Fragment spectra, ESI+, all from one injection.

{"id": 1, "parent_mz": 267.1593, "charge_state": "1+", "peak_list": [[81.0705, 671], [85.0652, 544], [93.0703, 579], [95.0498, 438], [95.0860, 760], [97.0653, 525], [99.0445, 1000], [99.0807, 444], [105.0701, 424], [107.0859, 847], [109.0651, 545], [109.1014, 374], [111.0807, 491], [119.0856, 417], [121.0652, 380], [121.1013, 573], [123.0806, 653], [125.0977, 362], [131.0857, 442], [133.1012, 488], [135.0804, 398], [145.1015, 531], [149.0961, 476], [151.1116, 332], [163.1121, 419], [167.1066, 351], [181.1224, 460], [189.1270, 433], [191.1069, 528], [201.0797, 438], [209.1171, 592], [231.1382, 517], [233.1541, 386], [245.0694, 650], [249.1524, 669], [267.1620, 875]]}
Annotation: Unknown. Retention time: 210 s.

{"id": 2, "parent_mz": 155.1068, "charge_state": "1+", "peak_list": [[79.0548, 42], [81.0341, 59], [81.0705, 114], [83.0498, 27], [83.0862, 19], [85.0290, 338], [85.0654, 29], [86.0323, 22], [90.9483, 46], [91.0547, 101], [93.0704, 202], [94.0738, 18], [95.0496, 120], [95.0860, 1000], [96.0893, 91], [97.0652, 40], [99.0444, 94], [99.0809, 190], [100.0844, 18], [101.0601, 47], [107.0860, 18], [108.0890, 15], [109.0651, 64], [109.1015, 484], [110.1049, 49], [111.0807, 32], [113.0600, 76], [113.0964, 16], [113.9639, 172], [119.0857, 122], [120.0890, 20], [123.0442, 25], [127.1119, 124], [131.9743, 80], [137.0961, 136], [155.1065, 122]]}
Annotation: Composition C9H15O2+; not identified further. Retention time: 209 s.

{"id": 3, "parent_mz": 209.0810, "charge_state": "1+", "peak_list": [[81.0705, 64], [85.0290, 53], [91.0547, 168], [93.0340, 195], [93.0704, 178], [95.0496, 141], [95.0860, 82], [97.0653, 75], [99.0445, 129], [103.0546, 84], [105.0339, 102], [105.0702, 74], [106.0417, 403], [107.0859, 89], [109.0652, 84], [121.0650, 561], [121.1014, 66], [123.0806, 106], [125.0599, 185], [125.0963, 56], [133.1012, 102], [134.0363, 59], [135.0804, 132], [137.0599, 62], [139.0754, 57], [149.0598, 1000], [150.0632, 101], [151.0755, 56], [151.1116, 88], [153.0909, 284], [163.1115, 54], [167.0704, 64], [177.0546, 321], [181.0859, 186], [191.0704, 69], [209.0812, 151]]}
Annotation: Composition C11H13O4+; not identified further. Retention time: 209 s.

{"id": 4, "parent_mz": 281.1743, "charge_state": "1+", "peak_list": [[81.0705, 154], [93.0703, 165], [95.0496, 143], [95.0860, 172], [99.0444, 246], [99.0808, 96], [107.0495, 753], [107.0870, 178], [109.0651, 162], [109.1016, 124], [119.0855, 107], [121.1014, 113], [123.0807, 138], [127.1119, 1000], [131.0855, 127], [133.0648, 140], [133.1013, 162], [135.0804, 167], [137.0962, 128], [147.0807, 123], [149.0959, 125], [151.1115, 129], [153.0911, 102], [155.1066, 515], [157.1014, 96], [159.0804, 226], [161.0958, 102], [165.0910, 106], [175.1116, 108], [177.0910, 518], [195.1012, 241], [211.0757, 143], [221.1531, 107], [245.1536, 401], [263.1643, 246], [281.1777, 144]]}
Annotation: Likely formula C16H24O4 ([M+H]+, ion C16H25O4+). Retention time: 206 s.

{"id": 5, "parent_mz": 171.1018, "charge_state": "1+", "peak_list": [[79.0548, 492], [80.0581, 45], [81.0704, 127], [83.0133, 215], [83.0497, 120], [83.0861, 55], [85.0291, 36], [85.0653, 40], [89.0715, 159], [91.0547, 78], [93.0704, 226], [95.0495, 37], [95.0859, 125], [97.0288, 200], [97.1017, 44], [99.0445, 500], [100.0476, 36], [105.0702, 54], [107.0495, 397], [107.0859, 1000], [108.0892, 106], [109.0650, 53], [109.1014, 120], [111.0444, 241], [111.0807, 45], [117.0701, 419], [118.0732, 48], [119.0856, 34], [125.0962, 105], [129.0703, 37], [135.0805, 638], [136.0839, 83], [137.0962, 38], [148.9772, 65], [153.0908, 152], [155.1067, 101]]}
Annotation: Composition C9H15O3+; not identified further. Retention time: 210 s.

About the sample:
Source given for the study: environmental samples
Acquired on: Q Exactive
Study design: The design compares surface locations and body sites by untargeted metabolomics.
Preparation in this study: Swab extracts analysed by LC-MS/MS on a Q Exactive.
Area: passenger
Material: car surface swab
Study: MS Human habitat Group 3
MassIVE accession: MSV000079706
